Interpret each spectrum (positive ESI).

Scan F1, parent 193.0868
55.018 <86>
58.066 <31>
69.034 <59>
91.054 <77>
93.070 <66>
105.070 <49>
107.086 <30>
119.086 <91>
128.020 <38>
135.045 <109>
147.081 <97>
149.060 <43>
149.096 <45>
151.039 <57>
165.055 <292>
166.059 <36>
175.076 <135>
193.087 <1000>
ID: Composition C11H13O3+; not identified further. Possibly formed in the source. Eluted at 2.8 min.
Annotated peaks: 55.018 C3H3O+ | 69.034 C4H5O+ | 91.054 C7H7+ | 93.070 C7H9+ | 105.070 C8H9+ loss of C3H4O3 | 107.086 C8H11+ loss of C3H2O3 | 119.086 C9H11+ loss of C2H2O3 | 135.045 C8H7O2+ loss of C3H6O | 147.081 C10H11O+ loss of CH2O2 | 149.060 C9H9O2+ loss of C2H4O | 149.096 C10H13O+ loss of CO2 | 151.039 C8H7O3+ loss of C3H6 | 165.055 C9H9O3+ loss of C2H4 | 175.076 C11H11O2+ loss of H2O | 193.087 precursor

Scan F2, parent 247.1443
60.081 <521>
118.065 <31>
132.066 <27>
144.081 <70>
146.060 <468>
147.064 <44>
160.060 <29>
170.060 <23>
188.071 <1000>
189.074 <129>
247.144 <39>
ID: Neutral formula C14H18N2O2 ([M+H]+); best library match Hypaphorine, SMILES c1ccc2c(CC(C(=O)[O-])[N+](C)(C)C)c[nH]c2c1. Eluted at 1.4 min.
Annotated peaks: 60.081 C3H10N+ protonated trimethylamine | 118.065 C8H8N+ | 144.081 C10H10N+ | 146.060 C9H8NO+ | 170.060 C11H8NO+ loss of C3H11NO | 188.071 C11H10NO2+ loss of C3H9N | 247.144 precursor

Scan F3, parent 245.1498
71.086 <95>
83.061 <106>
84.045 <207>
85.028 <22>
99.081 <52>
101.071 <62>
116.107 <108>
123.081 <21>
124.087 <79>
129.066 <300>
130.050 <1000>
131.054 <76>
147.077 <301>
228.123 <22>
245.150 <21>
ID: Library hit: O=C(N)CCC(NC(=O)CCCCC)C(=O)O; C11H20N2O4; [M+H]+. Eluted at 2.3 min.
Annotated peaks: 71.086 C5H11+ | 83.061 C4H7N2+ | 84.045 C4H6NO+ | 99.081 C6H11O+ | 101.071 C4H9N2O+ | 116.107 C6H14NO+ | 129.066 C5H9N2O2+ | 130.050 C5H8NO3+ | 147.077 C5H11N2O3+ loss of C6H10O | 228.123 C11H18NO4+ loss of NH3 | 245.150 precursor

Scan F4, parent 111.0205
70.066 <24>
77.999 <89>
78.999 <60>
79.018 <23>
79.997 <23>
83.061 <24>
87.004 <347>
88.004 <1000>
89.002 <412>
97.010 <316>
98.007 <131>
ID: No annotation. Eluted at 2.9 min.

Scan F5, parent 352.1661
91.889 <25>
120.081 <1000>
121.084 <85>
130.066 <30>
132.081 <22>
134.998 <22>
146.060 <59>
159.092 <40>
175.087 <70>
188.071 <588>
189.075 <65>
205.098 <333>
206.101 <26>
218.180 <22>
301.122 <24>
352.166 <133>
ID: H-phe-trp-oh, C20H21N3O3, [M+H]+, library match (level 2). SMILES NC(Cc1ccccc1)C(=O)NC(Cc1c[nH]c2ccccc12)C(=O)O. Eluted at 2.9 min.
Annotated peaks: 120.081 C8H10N+ phenylalanine immonium | 130.066 C9H8N+ indolylmethyl (quinolinium) | 132.081 C9H10N+ | 146.060 C9H8NO+ | 159.092 C10H11N2+ tryptophan immonium | 175.087 C10H11N2O+ | 188.071 C11H10NO2+ | 205.098 C11H13N2O2+ | 352.166 precursor

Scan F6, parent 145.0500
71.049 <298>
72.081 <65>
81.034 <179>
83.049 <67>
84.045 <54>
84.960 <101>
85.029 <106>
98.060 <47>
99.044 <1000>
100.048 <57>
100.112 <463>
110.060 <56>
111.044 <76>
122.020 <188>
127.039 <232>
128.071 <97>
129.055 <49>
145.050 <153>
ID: Composition C6H9O4+; not identified further. Eluted at 2.5 min.
Annotated peaks: 71.049 C4H7O+ loss of C2H2O3 | 81.034 C5H5O+ loss of CH2O2 + H2O | 83.049 C5H7O+ loss of CH2O3 | 85.029 C4H5O2+ loss of C2H4O2 | 99.044 C5H7O2+ loss of CH2O2 | 127.039 C6H7O3+ loss of H2O | 145.050 precursor

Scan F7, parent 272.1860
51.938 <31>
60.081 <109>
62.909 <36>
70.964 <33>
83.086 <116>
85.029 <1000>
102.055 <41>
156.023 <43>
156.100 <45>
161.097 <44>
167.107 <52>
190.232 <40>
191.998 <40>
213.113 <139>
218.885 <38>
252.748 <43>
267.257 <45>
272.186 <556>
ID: Lipid: CAR 7:1 (C14H25NO4, [M+H]+). Eluted at 2.6 min.
Annotated peaks: 60.081 C3H10N+ | 83.086 C6H11+ | 85.029 C4H5O2+ | 102.055 C4H8NO2+ | 161.097 C11H13O+ | 167.107 C10H15O2+ | 213.113 C11H17O4+ loss of C3H9N | 272.186 precursor

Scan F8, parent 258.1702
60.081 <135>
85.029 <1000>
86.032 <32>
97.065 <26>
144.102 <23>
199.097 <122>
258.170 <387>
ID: acylcarnitine; CAR 6:1; C13H23NO4; [M+H]+. Eluted at 2.4 min.
Annotated peaks: 60.081 C3H10N+ | 85.029 C4H5O2+ | 199.097 C10H15O4+ loss of C3H9N | 258.170 precursor

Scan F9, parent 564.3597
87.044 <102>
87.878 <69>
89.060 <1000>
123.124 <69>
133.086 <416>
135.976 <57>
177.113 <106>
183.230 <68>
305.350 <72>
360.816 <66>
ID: [M+NH4]+ of C24H50O13: dodecaethylene glycol, OCCOCCOCCOCCOCCOCCOCCOCCOCCOCCOCCOCCO. Eluted at 2.7 min.
Ranked candidates for C24H50O13 [M+NH4]+: dodecaethylene glycol, OCCOCCOCCOCCOCCOCCOCCOCCOCCOCCOCCOCCO (94%) | not listed (6%)
Annotated peaks: 87.044 C4H7O2+ | 89.060 C4H9O2+ | 133.086 C6H13O3+ | 177.113 C8H17O4+

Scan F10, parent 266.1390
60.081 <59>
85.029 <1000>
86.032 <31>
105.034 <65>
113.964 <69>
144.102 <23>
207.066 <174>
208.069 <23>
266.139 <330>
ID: Benzoyl-carnitine, C14H20NO4, [M]+, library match (level 2). SMILES C[N+](C)(C)CC(CC(=O)O)OC(=O)c1ccccc1. Eluted at 2.1 min.
Annotated peaks: 60.081 C3H10N+ protonated trimethylamine | 85.029 C4H5O2+ acylcarnitine marker | 105.034 C7H5O+ benzoyl | 144.102 C7H14NO2+ | 207.066 C11H11O4+ loss of C3H9N | 266.139 precursor

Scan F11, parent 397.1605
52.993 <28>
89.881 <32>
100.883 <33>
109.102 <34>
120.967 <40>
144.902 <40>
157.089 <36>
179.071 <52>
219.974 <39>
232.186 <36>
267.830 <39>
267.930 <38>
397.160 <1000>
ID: Not annotated. Eluted at 2.7 min.

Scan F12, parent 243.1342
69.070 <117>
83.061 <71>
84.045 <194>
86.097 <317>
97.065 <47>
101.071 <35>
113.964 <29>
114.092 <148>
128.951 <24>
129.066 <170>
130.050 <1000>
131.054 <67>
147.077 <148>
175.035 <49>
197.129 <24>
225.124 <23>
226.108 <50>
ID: C11H19N2O4+; most likely C11H18N2O4 as [M+H]+. No structure assigned. Class: Carboxylic acids and derivatives. Eluted at 2.1 min.
Annotated peaks: 69.070 C5H9+ | 83.061 C4H7N2+ | 84.045 C4H6NO+ | 86.097 C5H12N+ | 97.065 C6H9O+ | 114.092 C6H12NO+ | 129.066 C5H9N2O2+ | 130.050 C5H8NO3+ | 147.077 C5H11N2O3+ loss of C6H8O | 226.108 C11H16NO4+ loss of NH3

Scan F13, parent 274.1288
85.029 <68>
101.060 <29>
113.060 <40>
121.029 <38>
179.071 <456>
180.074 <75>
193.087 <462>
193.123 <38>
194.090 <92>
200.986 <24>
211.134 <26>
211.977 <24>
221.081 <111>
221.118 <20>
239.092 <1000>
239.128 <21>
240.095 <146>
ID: C12H20NO6+; most likely C12H16O6 as [M+NH4]+. No structure assigned. Eluted at 2.8 min.
Ranked candidates for C12H16O6 [M+NH4]+: CCC(O)c1oc(CCC(=O)O)c(C(=O)O)c1C (8%) | Paralactonic acid D, CC1C=C(CCC(=O)O)C(=O)OC1CCC(=O)O (3%) | not listed (89%)
Annotated peaks: 85.029 C4H5O2+ | 113.060 C6H9O2+ | 179.071 C10H11O3+ loss of C2H9NO3 | 193.087 C11H13O3+ loss of CH7NO3 | 221.081 C12H13O4+ loss of 2 H2O + NH3 | 239.092 C12H15O5+ loss of H2O + NH3

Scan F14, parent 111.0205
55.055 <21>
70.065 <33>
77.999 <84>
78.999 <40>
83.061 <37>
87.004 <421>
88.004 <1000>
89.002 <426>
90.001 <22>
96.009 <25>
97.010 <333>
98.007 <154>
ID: Unassigned. Eluted at 2.7 min.

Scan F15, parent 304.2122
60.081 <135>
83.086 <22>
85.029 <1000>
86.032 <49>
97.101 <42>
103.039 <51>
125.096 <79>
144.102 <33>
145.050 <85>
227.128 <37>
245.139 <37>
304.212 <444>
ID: acylcarnitine; CAR 8:0;O; C15H29NO5; [M+H]+. Eluted at 2.7 min.
Annotated peaks: 60.081 C3H10N+ | 85.029 C4H5O2+ | 97.101 C7H13+ | 103.039 C4H7O3+ | 125.096 C8H13O+ | 145.050 C6H9O4+ | 304.212 precursor

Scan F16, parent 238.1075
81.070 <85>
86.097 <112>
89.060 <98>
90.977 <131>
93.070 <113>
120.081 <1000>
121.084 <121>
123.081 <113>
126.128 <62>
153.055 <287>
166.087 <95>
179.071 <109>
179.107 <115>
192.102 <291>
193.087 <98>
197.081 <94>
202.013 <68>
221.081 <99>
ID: Composition C12H16NO4+; not identified further. Class: Carboxylic acids and derivatives. Eluted at 2.8 min.
Annotated peaks: 81.070 C6H9+ | 86.097 C5H12N+ | 89.060 C4H9O2+ | 93.070 C7H9+ | 120.081 C8H10N+ | 123.081 C8H11O+ | 153.055 C8H9O3+ loss of C4H7NO | 166.087 C9H12NO2+ loss of C3H4O2 | 179.071 C10H11O3+ loss of C2H5NO | 179.107 C11H15O2+ loss of CHNO2 | 192.102 C11H14NO2+ loss of CH2O2 | 193.087 C11H13O3+ loss of CH3NO | 197.081 C10H13O4+ loss of C2H3N | 221.081 C12H13O4+ loss of NH3

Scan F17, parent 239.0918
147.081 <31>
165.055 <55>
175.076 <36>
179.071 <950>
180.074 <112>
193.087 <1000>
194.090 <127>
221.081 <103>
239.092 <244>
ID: Composition C12H15O5+; not identified further. Eluted at 2.8 min.
Annotated peaks: 165.055 C9H9O3+ loss of C3H6O2 | 179.071 C10H11O3+ loss of C2H4O2 | 193.087 C11H13O3+ loss of CH2O2 | 221.081 C12H13O4+ loss of H2O | 239.092 precursor

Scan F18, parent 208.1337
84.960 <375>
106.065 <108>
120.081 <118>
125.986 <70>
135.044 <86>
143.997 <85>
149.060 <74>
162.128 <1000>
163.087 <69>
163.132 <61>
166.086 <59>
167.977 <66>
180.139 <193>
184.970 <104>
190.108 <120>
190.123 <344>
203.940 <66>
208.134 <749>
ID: Composition C12H18NO2+; not identified further. Class: Pyridines and derivatives. Eluted at 2.4 min.
Annotated peaks: 106.065 C7H8N+ | 120.081 C8H10N+ loss of C4H8O2 | 135.044 C8H7O2+ loss of C4H11N | 149.060 C9H9O2+ loss of C3H9N | 162.128 C11H16N+ loss of CH2O2 | 166.086 C9H12NO2+ loss of C3H6 | 180.139 C11H18NO+ loss of CO | 190.123 C12H16NO+ loss of H2O | 208.134 precursor

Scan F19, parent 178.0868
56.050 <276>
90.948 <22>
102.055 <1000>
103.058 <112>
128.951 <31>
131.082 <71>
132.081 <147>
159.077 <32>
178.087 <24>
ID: Composition C10H12NO2+; not identified further. Eluted at 2.6 min.
Annotated peaks: 56.050 C3H6N+ | 102.055 C4H8NO2+ loss of C6H4 | 132.081 C9H10N+ loss of CH2O2 | 178.087 precursor

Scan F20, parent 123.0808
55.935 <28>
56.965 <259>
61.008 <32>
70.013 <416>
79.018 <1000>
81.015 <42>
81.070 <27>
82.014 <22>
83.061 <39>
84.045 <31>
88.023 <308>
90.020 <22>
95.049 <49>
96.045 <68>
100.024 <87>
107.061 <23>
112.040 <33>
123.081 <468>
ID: C8H11O+; most likely C8H10O as [M+H]+. No structure assigned. Eluted at 2.7 min.
Annotated peaks: 79.018 C5H3O+ loss of C3H8 | 95.049 C6H7O+ loss of C2H4 | 123.081 precursor

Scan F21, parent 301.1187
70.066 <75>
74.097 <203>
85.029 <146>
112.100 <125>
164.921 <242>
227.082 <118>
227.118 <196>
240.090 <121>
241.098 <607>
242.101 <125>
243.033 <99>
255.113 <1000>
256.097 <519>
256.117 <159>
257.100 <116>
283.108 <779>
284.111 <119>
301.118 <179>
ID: C16H17N2O4+; most likely C16H16N2O4 as [M+H]+. No structure assigned. Eluted at 3.0 min.
Ranked candidates for C16H16N2O4 [M+H]+: CCc1cc(=O)n(C)c2c1C(=O)C1=C(NC(O)C=C1C)C2=O (6%) | CCN1C2=C(C(=O)c3c(C)cc(=O)[nH]c3C2=O)C(C)=CC1O (4%) | not listed (90%)
Annotated peaks: 70.066 C4H8N+ | 85.029 C4H5O2+ | 227.082 C13H11N2O2+ loss of C3H6O2 | 227.118 C14H15N2O+ loss of C2H2O3 | 240.090 C14H12N2O2+• | 241.098 C14H13N2O2+ loss of C2H4O2 | 255.113 C15H15N2O2+ loss of CH2O2 | 256.097 C15H14NO3+ loss of CH3NO | 283.108 C16H15N2O3+ loss of H2O | 301.118 precursor

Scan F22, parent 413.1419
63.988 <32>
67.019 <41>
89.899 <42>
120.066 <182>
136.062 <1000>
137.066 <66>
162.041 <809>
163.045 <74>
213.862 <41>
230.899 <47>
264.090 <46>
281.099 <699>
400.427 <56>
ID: N6-Threonylcarbamoyladenosine, C15H20N6O8, [M+H]+, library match (level 2). SMILES C(NC(=O)Nc1ncnc2c1ncn2C1OC(CO)C(O)C1O)(C(=O)O)C(C)O. Eluted at 2.1 min.
Annotated peaks: 120.066 C4H10NO3+ | 136.062 C5H6N5+ protonated adenine | 162.041 C6H4N5O+ | 281.099 C10H13N6O4+

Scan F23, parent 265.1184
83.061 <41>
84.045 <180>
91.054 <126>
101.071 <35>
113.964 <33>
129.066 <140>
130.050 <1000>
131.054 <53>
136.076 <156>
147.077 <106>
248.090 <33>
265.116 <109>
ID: Putatively Phenylacetylglutamine (C13H16N2O4, [M+H]+): NC(=O)CCC(NC(=O)Cc1ccccc1)C(=O)O. Eluted at 2.0 min.
Annotated peaks: 83.061 C4H7N2+ | 84.045 C4H6NO+ | 91.054 C7H7+ benzyl/tropylium | 101.071 C4H9N2O+ | 129.066 C5H9N2O2+ | 130.050 C5H8NO3+ | 136.076 C8H10NO+ | 147.077 C5H11N2O3+ | 265.116 precursor

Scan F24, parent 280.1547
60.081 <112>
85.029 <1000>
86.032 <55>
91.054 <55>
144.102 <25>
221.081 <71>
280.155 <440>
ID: Phenylacetyl-carnitine, C15H22NO4, [M]+, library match (level 2). SMILES C[N+](C)(C)CC(CC(=O)O)OC(=O)Cc1ccccc1. Eluted at 2.3 min.
Annotated peaks: 60.081 C3H10N+ protonated trimethylamine | 85.029 C4H5O2+ acylcarnitine marker | 91.054 C7H7+ benzyl/tropylium | 144.102 C7H14NO2+ | 221.081 C12H13O4+ loss of C3H9N | 280.155 precursor

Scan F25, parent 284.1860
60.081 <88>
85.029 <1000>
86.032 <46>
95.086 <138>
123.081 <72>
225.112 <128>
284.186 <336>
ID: CAR 8:2, C15H25NO4, [M+H]+; acylcarnitine by its class-specific fragments. Eluted at 2.8 min.
Annotated peaks: 60.081 C3H10N+ | 85.029 C4H5O2+ | 95.086 C7H11+ | 123.081 C8H11O+ | 225.112 C12H17O4+ loss of C3H9N | 284.186 precursor

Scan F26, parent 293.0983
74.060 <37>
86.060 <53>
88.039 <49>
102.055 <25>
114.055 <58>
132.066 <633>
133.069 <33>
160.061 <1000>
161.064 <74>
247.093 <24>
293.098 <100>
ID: [M+H]+ of EDTA (C10H16N2O8); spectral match. O=C(O)CN(CCN(CC(=O)O)CC(=O)O)CC(=O)O. Eluted at 2.7 min.
Annotated peaks: 74.060 C3H8NO+ | 86.060 C4H8NO+ | 88.039 C3H6NO2+ | 102.055 C4H8NO2+ | 114.055 C5H8NO2+ | 132.066 C5H10NO3+ | 160.061 C6H10NO4+ | 247.093 C9H15N2O6+ loss of CH2O2 | 293.098 precursor

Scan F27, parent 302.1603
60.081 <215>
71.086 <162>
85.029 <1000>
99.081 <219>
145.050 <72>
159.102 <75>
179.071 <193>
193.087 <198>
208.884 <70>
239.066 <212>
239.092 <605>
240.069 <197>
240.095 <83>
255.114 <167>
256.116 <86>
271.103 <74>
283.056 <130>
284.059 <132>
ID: acylcarnitine; CAR 7:2;O2; C14H23NO6; [M+H]+. Eluted at 2.8 min.
Annotated peaks: 60.081 C3H10N+ | 71.086 C5H11+ | 85.029 C4H5O2+ | 99.081 C6H11O+ | 145.050 C6H9O4+ | 159.102 C8H15O3+ | 193.087 C11H13O3+ | 239.092 C12H15O5+ loss of C2H9NO

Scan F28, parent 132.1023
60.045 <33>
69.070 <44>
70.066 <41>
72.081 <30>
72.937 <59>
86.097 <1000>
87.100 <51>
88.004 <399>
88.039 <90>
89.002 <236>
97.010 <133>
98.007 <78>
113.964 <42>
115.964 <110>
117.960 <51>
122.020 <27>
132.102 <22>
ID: C6H14NO2+; most likely C6H13NO2 as [M+H]+. No structure assigned. Eluted at 2.4 min.
Ranked candidates for C6H13NO2 [M+H]+: Leucine, CC(C)CC(N)C(=O)O (13%) | Isoleucine, CCC(C)C(N)C(=O)O (6%) | Norleucine, CCCCC(N)C(=O)O (4%) | not listed (77%)
Annotated peaks: 69.070 C5H9+ loss of CH5NO2 | 70.066 C4H8N+ loss of C2H6O2 | 86.097 C5H12N+ loss of CH2O2 | 88.039 C3H6NO2+ loss of C3H8 | 132.102 precursor

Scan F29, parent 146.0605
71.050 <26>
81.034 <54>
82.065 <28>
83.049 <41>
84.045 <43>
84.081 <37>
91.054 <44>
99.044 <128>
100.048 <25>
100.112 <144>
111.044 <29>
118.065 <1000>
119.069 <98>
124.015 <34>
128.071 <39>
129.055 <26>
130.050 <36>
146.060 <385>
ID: Composition C9H8NO+; not identified further. Eluted at 2.9 min.
Annotated peaks: 81.034 C5H5O+ loss of C4H3N | 91.054 C7H7+ loss of C2HNO | 118.065 C8H8N+ loss of CO | 146.060 precursor

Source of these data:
Sample origin: Homo sapiens
Mass spectrometer: Q Exactive
Study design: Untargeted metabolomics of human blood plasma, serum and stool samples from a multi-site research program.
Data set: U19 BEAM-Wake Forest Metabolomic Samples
